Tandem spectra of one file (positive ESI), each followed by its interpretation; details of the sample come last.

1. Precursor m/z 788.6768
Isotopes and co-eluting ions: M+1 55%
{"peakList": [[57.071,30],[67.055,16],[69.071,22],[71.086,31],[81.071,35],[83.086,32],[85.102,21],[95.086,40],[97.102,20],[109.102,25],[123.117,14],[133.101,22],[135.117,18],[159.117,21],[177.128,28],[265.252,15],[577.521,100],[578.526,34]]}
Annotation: Ion C49H90NO6+, likely [M+NH4]+ of C49H86O6; structure open. Class: Glycerolipids. (p = 0.94). RT = 43.9 min CE 30.
Annotated peaks: 577.521 C37H69O4+; 177.128 C12H17O+; 159.117 C12H15+; 135.117 C10H15+; 133.101 C10H13+; 123.117 C9H15+; 109.102 C8H13+; 97.102 C7H13+; 95.086 C7H11+; 85.102 C6H13+; 83.086 C6H11+; 81.071 C6H9+; 71.086 C5H11+; 69.071 C5H9+; 67.055 C5H7+; 57.071 C4H9+

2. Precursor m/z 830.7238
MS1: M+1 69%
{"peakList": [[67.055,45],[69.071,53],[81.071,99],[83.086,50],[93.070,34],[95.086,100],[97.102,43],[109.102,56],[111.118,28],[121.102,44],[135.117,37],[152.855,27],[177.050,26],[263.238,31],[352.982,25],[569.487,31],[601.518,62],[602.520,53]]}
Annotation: Ion C52H96NO6+, likely [M+NH4]+ of C52H92O6; structure open. (p = 1.00). RT = 45.1 min CE 30.
Annotated peaks: 263.238 C18H31O+; 135.117 C10H15+; 121.102 C9H13+; 111.118 C8H15+; 109.102 C8H13+; 97.102 C7H13+; 95.086 C7H11+; 93.070 C7H9+; 83.086 C6H11+; 81.071 C6H9+; 69.071 C5H9+; 67.055 C5H7+

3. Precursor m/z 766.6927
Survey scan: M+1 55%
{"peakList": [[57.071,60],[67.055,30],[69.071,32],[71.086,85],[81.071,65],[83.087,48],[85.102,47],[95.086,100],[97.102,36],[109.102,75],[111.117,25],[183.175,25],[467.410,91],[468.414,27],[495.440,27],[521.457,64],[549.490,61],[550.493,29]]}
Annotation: Level 3: TG 44:1 | C47H88O6 | [M+NH4]+. RT = 44.9 min CE 30.
Annotated peaks: 549.490 C35H65O4+; 521.457 C33H61O4+; 467.410 C29H55O4+; 183.175 C12H23O+; 111.117 C8H15+; 109.102 C8H13+; 97.102 C7H13+; 95.086 C7H11+; 85.102 C6H13+; 83.087 C6H11+; 81.071 C6H9+; 71.086 C5H11+; 69.071 C5H9+; 67.055 C5H7+; 57.071 C4H9+

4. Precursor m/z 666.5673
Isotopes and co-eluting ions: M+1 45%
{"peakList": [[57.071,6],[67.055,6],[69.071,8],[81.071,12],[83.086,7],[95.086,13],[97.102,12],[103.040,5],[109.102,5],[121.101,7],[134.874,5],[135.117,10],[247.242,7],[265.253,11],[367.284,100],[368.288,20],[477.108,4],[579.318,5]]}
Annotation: Ion C40H76NO6+, likely [M+NH4]+ of C40H72O6; structure open. (p = 0.95). RT = 39.8 min CE 30.
Structure candidates for C40H72O6 [M+NH4]+, most likely first: CCCCCCCCC=CCCCCCCCC(=O)OCC(COC=O)OC(=O)CCCCCCCC=CCCCCCCCC (0.26); CCCCCCCCC=CCCCCCCCC(=O)OCC(COC(=O)CCCCCCCC=CCCCCCCCC)OC=O (0.21); none of these (0.53)
Annotated peaks: 367.284 C22H39O4+; 265.253 C18H33O+; 247.242 C18H31+; 135.117 C10H15+; 121.101 C9H13+; 109.102 C8H13+; 103.040 C4H7O3+; 97.102 C7H13+; 95.086 C7H11+; 83.086 C6H11+; 81.071 C6H9+; 69.071 C5H9+; 67.055 C5H7+; 57.071 C4H9+

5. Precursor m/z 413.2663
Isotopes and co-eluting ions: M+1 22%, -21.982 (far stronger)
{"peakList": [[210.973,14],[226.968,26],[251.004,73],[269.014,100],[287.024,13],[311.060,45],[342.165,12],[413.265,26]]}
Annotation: No confident match or formula. RT = 40.8 min CE 30.

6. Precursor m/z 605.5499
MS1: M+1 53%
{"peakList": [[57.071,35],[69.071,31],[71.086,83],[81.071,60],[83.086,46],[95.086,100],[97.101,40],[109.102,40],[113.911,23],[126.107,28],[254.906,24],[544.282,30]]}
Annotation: Composition C39H73O4+; not identified further. Class: Glycerolipids. (p = 0.99). RT = 40.4 min CE 30.
Annotated peaks: 109.102 C8H13+; 97.101 C7H13+; 95.086 C7H11+; 83.086 C6H11+; 81.071 C6H9+; 71.086 C5H11+; 69.071 C5H9+; 57.071 C4H9+

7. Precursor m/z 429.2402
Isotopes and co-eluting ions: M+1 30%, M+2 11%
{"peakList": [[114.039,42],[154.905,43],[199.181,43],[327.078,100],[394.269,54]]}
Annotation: No annotation. RT = 40.2 min CE 30.

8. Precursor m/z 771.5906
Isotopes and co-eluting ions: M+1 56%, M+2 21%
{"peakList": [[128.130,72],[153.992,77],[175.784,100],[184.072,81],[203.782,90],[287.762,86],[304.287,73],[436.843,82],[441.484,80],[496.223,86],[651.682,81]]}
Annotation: No confident match or formula. RT = 43.4 min CE 30.

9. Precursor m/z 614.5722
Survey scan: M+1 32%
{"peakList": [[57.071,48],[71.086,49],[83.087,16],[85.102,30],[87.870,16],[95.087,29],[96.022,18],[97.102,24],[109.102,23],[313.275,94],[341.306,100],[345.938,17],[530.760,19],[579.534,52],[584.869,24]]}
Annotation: Level 3: DG 16:0_18:0 | C37H72O5 | [M+NH4]+. RT = 40.2 min CE 30.
Annotated peaks: 341.306 C21H41O3+; 313.275 C19H37O3+; 109.102 C8H13+; 97.102 C7H13+; 95.087 C7H11+; 85.102 C6H13+; 83.087 C6H11+; 71.086 C5H11+; 57.071 C4H9+

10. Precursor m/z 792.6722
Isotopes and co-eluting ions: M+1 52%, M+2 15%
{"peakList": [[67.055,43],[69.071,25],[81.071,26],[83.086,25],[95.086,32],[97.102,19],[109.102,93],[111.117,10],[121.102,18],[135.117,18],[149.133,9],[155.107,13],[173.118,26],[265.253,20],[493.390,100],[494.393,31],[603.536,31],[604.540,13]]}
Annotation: Best ion formula, uncertain: C48H90NO7+. RT = 40.1 min CE 30.
Annotated peaks: 603.536 C39H71O4+ (C9H19NO3 lost); 493.390 C30H53O5+; 265.253 C18H33O+; 173.118 C9H17O3+; 155.107 C9H15O2+; 149.133 C11H17+; 135.117 C10H15+; 121.102 C9H13+; 111.117 C8H15+; 109.102 C8H13+; 97.102 C7H13+; 95.086 C7H11+; 83.086 C6H11+; 81.071 C6H9+; 69.071 C5H9+; 67.055 C5H7+

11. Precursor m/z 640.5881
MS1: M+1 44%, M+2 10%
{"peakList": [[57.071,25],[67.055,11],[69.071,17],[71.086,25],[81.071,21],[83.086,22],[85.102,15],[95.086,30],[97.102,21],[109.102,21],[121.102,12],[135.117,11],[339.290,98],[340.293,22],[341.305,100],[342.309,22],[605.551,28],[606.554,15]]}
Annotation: Level 3: DG 18:0_18:1 | C39H74O5 | [M+NH4]+. Double-bond positions are not determined. RT = 40.4 min CE 30.
Annotated peaks: 605.551 C39H73O4+ (H2O + NH3 lost); 341.305 C21H41O3+; 339.290 C21H39O3+; 135.117 C10H15+; 121.102 C9H13+; 109.102 C8H13+; 97.102 C7H13+; 95.086 C7H11+; 85.102 C6H13+; 83.086 C6H11+; 81.071 C6H9+; 71.086 C5H11+; 69.071 C5H9+; 67.055 C5H7+; 57.071 C4H9+

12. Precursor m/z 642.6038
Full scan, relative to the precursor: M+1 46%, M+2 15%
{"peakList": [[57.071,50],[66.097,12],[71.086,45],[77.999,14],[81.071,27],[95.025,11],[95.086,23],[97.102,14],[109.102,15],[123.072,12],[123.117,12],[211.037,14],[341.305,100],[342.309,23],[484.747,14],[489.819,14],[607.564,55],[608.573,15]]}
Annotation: Head-group and chain ions give diacylglycerol: DG 18:0_18:0, C39H76O5, [M+NH4]+. RT = 41.8 min CE 30.
Annotated peaks: 341.305 C21H41O3+; 123.117 C9H15+; 109.102 C8H13+; 97.102 C7H13+; 95.086 C7H11+; 81.071 C6H9+; 77.999 C4NO+; 71.086 C5H11+; 57.071 C4H9+

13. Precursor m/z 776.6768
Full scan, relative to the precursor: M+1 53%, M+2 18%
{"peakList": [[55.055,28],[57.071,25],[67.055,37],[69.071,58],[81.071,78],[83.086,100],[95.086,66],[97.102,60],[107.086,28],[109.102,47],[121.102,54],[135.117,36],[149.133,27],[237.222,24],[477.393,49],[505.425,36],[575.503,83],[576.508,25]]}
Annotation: triacylglycerol; TG 45:3; C48H86O6; [M+NH4]+. Only the total of carbons and double bonds is known. RT = 43.7 min CE 30.
Annotated peaks: 505.425 C32H57O4+; 237.222 C16H29O+; 149.133 C11H17+; 135.117 C10H15+; 121.102 C9H13+; 109.102 C8H13+; 107.086 C8H11+; 97.102 C7H13+; 95.086 C7H11+; 83.086 C6H11+; 81.071 C6H9+; 69.071 C5H9+; 67.055 C5H7+; 57.071 C4H9+; 55.055 C4H7+

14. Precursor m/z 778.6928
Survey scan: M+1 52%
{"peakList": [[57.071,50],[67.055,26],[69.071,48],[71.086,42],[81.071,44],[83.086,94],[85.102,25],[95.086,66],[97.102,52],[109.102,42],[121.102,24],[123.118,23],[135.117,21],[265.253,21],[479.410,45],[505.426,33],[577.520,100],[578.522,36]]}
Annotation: Level 3: TG 45:2 | C48H88O6 | [M+NH4]+. RT = 44.9 min CE 30.
Annotated peaks: 577.520 C37H69O4+; 505.426 C32H57O4+; 479.410 C30H55O4+; 265.253 C18H33O+; 135.117 C10H15+; 123.118 C9H15+; 121.102 C9H13+; 109.102 C8H13+; 97.102 C7H13+; 95.086 C7H11+; 85.102 C6H13+; 83.086 C6H11+; 81.071 C6H9+; 71.086 C5H11+; 69.071 C5H9+; 67.055 C5H7+; 57.071 C4H9+

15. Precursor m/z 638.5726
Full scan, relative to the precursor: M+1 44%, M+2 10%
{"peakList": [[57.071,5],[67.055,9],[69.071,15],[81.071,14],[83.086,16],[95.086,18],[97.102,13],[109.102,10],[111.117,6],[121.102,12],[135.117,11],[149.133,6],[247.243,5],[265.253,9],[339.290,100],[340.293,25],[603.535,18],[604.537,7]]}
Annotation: diacylglycerol; DG 18:1_18:1; C39H72O5; [M+NH4]+. RT = 39.0 min CE 30.
Annotated peaks: 603.535 C39H71O4+ (H2O + NH3 lost); 339.290 C21H39O3+; 265.253 C18H33O+; 247.243 C18H31+; 149.133 C11H17+; 135.117 C10H15+; 121.102 C9H13+; 111.117 C8H15+; 109.102 C8H13+; 97.102 C7H13+; 95.086 C7H11+; 83.086 C6H11+; 81.071 C6H9+; 69.071 C5H9+; 67.055 C5H7+; 57.071 C4H9+

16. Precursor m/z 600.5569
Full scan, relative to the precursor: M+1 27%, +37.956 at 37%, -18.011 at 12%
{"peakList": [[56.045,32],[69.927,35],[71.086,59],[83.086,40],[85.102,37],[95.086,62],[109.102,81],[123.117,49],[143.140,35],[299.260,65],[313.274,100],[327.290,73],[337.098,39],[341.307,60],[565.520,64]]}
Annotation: diacylglycerol; DG 33:0; C36H70O5; [M+NH4]+. RT = 39.0 min CE 30.
Annotated peaks: 565.520 C36H69O4+ (H2O + NH3 lost); 327.290 C20H39O3+; 313.274 C19H37O3+; 299.260 C18H35O3+; 123.117 C9H15+; 109.102 C8H13+; 95.086 C7H11+; 85.102 C6H13+; 83.086 C6H11+; 71.086 C5H11+

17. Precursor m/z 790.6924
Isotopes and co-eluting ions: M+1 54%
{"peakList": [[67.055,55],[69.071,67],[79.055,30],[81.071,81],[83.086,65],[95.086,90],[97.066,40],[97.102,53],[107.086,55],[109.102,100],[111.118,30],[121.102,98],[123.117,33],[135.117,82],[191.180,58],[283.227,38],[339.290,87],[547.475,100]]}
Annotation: triacylglycerol; TG 46:3; C49H88O6; [M+NH4]+. RT = 44.5 min CE 30.
Annotated peaks: 547.475 C35H63O4+; 339.290 C21H39O3+; 283.227 C17H31O3+; 191.180 C14H23+; 135.117 C10H15+; 123.117 C9H15+; 121.102 C9H13+; 111.118 C8H15+; 109.102 C8H13+; 107.086 C8H11+; 97.102 C7H13+; 97.066 C6H9O+; 95.086 C7H11+; 83.086 C6H11+; 81.071 C6H9+; 79.055 C6H7+; 69.071 C5H9+; 67.055 C5H7+

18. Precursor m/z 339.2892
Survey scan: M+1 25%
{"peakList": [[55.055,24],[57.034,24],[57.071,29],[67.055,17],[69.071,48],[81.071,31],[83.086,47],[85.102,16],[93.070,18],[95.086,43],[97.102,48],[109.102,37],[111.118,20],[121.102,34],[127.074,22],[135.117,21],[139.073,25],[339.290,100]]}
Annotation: Composition C21H39O3+; not identified further. Class: Glycerolipids. May be an in-source fragment. (p = 1.00). RT = 39.0 min CE 30.
Annotated peaks: 339.290 C21H39O3+ (precursor); 135.117 C10H15+; 121.102 C9H13+; 111.118 C8H15+; 109.102 C8H13+; 97.102 C7H13+; 95.086 C7H11+; 93.070 C7H9+; 85.102 C6H13+; 83.086 C6H11+; 81.071 C6H9+; 69.071 C5H9+; 67.055 C5H7+; 57.071 C4H9+; 57.034 C3H5O+; 55.055 C4H7+

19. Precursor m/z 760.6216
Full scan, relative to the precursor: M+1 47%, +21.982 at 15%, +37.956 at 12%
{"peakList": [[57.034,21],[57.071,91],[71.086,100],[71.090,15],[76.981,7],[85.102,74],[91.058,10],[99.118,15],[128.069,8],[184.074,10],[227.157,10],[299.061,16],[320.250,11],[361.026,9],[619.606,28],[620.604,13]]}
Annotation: Composition C43H87NO7P+; not identified further. Class: Glycerophospholipids. (p = 0.98). RT = 40.1 min CE 30.
Annotated peaks: 320.250 C24H32+•; 184.074 C5H15NO4P+; 99.118 C7H15+; 85.102 C6H13+; 71.086 C5H11+; 57.071 C4H9+; 57.034 C3H5O+

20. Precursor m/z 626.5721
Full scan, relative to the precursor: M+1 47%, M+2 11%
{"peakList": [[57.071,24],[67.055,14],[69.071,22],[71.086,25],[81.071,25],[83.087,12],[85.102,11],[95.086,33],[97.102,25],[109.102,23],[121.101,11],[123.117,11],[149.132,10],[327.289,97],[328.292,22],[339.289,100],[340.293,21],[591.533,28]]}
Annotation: diacylglycerol; DG 17:0_18:1; C38H72O5; [M+NH4]+. RT = 39.5 min CE 30.
Annotated peaks: 149.132 C11H17+; 123.117 C9H15+; 121.101 C9H13+; 109.102 C8H13+; 97.102 C7H13+; 95.086 C7H11+; 85.102 C6H13+; 83.087 C6H11+; 81.071 C6H9+; 71.086 C5H11+; 69.071 C5H9+; 67.055 C5H7+; 57.071 C4H9+

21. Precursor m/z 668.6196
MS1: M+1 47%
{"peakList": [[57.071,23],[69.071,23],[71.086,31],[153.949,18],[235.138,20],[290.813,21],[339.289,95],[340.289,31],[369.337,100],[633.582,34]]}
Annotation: Level 3: DG 18:1_20:0 | C41H78O5 | [M+NH4]+. Chain lengths come from the fragments; sn-positions and double-bond positions are open. RT = 42.0 min CE 30.
Annotated peaks: 633.582 C41H77O4+ (H2O + NH3 lost); 369.337 C23H45O3+; 71.086 C5H11+; 69.071 C5H9+; 57.071 C4H9+

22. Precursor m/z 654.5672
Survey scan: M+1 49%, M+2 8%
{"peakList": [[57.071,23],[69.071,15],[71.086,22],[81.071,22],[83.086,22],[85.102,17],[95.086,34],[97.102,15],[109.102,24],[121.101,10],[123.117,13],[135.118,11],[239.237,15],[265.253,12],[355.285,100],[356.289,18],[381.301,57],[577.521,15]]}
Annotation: Ion C39H76NO6+, likely [M+NH4]+ of C39H72O6; structure open. Class: Glycerolipids. (p = 1.00). RT = 40.0 min CE 30.
Annotated peaks: 577.521 C37H69O4+ (C2H7NO2 lost); 381.301 C23H41O4+; 355.285 C21H39O4+; 265.253 C18H33O+; 239.237 C16H31O+; 135.118 C10H15+; 123.117 C9H15+; 121.101 C9H13+; 109.102 C8H13+; 97.102 C7H13+; 95.086 C7H11+; 85.102 C6H13+; 83.086 C6H11+; 81.071 C6H9+; 71.086 C5H11+; 69.071 C5H9+; 57.071 C4H9+

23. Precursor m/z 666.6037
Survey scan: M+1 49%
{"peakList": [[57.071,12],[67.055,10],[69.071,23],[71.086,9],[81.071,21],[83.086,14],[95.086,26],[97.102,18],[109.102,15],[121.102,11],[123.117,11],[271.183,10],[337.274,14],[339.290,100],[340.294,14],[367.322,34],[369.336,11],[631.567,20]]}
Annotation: Level 3: DG 18:1_20:1 | C41H76O5 | [M+NH4]+. RT = 40.9 min CE 30.
Annotated peaks: 631.567 C41H75O4+ (H2O + NH3 lost); 367.322 C23H43O3+; 339.290 C21H39O3+; 123.117 C9H15+; 121.102 C9H13+; 109.102 C8H13+; 97.102 C7H13+; 95.086 C7H11+; 83.086 C6H11+; 81.071 C6H9+; 71.086 C5H11+; 69.071 C5H9+; 67.055 C5H7+; 57.071 C4H9+

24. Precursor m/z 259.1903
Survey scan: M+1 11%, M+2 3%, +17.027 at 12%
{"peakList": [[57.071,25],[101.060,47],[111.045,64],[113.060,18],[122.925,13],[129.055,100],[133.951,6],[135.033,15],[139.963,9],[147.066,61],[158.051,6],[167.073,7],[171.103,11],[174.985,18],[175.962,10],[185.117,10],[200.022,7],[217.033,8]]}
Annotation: Ion C14H27O4+, likely [M+H]+ of C14H26O4; structure open. Class: Fatty Acyls. (p = 0.97). RT = 43.9 min CE 30.
Structure candidates for C14H26O4 [M+H]+, most likely first: Diisobutyl adipate, CC(C)COC(=O)CCCCC(=O)OCC(C)C (0.49); dibutyladipate, CCCCOC(=O)CCCCC(=O)OCCCC (0.13); none of these (0.38)
Annotated peaks: 185.117 C10H17O3+ (C4H10O lost); 171.103 C9H15O3+ (C5H12O lost); 147.066 C6H11O4+ (C8H16 lost); 129.055 C6H9O3+ (C8H18O lost); 113.060 C6H9O2+ (C8H18O2 lost); 111.045 C6H7O2+ (C8H20O2 lost); 101.060 C5H9O2+ (C9H18O2 lost); 57.071 C4H9+

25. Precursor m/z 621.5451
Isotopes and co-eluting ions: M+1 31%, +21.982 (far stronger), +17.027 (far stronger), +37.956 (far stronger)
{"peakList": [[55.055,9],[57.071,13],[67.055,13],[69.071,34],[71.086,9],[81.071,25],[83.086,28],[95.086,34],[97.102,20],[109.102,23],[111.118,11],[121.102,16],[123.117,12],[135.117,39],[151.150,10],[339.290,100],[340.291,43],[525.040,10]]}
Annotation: Best ion formula, uncertain: C39H73O5+. RT = 38.9 min CE 30.
Annotated peaks: 339.290 C21H39O3+; 135.117 C10H15+; 123.117 C9H15+; 121.102 C9H13+; 111.118 C8H15+; 109.102 C8H13+; 97.102 C7H13+; 95.086 C7H11+; 83.086 C6H11+; 81.071 C6H9+; 71.086 C5H11+; 69.071 C5H9+; 67.055 C5H7+; 57.071 C4H9+; 55.055 C4H7+

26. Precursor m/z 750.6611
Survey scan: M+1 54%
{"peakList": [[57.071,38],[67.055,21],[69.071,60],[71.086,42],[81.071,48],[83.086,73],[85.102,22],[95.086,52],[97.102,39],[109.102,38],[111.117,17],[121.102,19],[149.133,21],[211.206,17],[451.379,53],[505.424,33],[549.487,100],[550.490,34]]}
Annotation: [M+NH4]+ of TG 43:2, C46H84O6 (rule-based lipid annotation). RT = 43.6 min CE 30.
Annotated peaks: 451.379 C28H51O4+; 211.206 C14H27O+; 149.133 C11H17+; 121.102 C9H13+; 111.117 C8H15+; 109.102 C8H13+; 97.102 C7H13+; 95.086 C7H11+; 85.102 C6H13+; 83.086 C6H11+; 81.071 C6H9+; 71.086 C5H11+; 69.071 C5H9+; 67.055 C5H7+; 57.071 C4H9+

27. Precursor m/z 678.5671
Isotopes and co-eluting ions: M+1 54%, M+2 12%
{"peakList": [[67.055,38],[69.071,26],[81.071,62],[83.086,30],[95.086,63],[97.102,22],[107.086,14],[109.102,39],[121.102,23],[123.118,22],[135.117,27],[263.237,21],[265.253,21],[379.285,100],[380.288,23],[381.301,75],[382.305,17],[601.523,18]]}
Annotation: Best ion formula, uncertain: C41H76NO6+. RT = 38.9 min CE 30.
Annotated peaks: 381.301 C23H41O4+; 379.285 C23H39O4+; 265.253 C18H33O+; 263.237 C18H31O+; 135.117 C10H15+; 123.118 C9H15+; 121.102 C9H13+; 109.102 C8H13+; 107.086 C8H11+; 97.102 C7H13+; 95.086 C7H11+; 83.086 C6H11+; 81.071 C6H9+; 69.071 C5H9+; 67.055 C5H7+

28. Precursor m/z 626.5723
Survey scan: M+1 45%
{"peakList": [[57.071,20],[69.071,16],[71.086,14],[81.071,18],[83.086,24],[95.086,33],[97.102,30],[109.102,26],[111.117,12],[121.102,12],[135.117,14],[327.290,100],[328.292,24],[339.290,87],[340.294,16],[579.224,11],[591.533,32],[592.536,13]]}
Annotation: Ion C38H76NO5+, likely [M+NH4]+ of C38H72O5; structure open. Class: Glycerolipids. (p = 0.96). RT = 39.1 min CE 30.
Annotated peaks: 339.290 C21H39O3+; 327.290 C20H39O3+; 135.117 C10H15+; 121.102 C9H13+; 111.117 C8H15+; 109.102 C8H13+; 97.102 C7H13+; 95.086 C7H11+; 83.086 C6H11+; 81.071 C6H9+; 71.086 C5H11+; 69.071 C5H9+; 57.071 C4H9+

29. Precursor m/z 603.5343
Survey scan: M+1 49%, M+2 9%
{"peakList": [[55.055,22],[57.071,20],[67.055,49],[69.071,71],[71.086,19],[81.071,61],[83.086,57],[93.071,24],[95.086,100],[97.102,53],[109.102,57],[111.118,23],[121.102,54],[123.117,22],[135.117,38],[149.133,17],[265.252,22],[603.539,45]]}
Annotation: Ion C39H71O4+, likely [M+H-H2O]+ of C39H72O5; structure open. Class: Glycerolipids. (p = 0.93). RT = 39.0 min CE 30.
Annotated peaks: 603.539 C39H71O4+ (precursor); 149.133 C11H17+; 135.117 C10H15+; 123.117 C9H15+; 121.102 C9H13+; 111.118 C8H15+; 109.102 C8H13+; 97.102 C7H13+; 95.086 C7H11+; 93.071 C7H9+; 83.086 C6H11+; 81.071 C6H9+; 71.086 C5H11+; 69.071 C5H9+; 67.055 C5H7+; 57.071 C4H9+; 55.055 C4H7+

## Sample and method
Study organism: Reticulitermes speratus
Mass spectrometer: Q Exactive
Run details: isolate: SQMC_MT552; tissue: Secondary queen midgut content; organism: Reticulitermes speratus; sex: female
